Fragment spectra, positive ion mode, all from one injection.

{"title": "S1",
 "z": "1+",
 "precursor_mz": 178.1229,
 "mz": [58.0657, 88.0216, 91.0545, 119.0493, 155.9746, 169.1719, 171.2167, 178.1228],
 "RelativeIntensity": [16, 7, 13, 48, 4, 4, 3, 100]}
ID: Main product ions: 119.0493 C8H7O+, 91.0545 C7H7+, 58.0657 C3H8N+. Composition C11H16NO+; not identified further. (p = 1.00). Elutes at 1.7 min.
Ranked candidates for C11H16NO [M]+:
(3-formylphenyl)methyl-trimethylazanium, C[N+](C)(C)Cc1cccc(C=O)c1, p=0.18
(2-formylphenyl)methyl-trimethylazanium, C[N+](C)(C)Cc1ccccc1C=O, p=0.18
trimethyl(phenacyl)azanium, C[N+](C)(C)CC(=O)c1ccccc1, p=0.16
(4-formylphenyl)methyl-trimethylazanium, C[N+](C)(C)Cc1ccc(C=O)cc1, p=0.04
none of these, p=0.44

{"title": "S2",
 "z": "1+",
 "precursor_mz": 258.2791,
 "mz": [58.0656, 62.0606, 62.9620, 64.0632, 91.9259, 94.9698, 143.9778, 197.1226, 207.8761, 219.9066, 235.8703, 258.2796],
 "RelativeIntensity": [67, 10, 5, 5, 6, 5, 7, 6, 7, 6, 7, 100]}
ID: Composition C16H36NO+; not identified further. (p = 0.96). Elutes at 2.3 min.

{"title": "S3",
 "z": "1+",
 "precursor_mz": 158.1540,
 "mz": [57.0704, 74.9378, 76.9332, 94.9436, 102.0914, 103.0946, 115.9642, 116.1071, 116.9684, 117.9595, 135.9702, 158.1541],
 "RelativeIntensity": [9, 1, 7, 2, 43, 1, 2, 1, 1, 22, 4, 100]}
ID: Likely formula C9H19NO ([M+H]+, ion C9H20NO+). (p = 0.91). Elutes at 2.3 min.

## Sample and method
Acquired on: Q Exactive
Run type: blank
Title: ABX 3D Mouse Plates 22-28
Keywords: 3DMouse
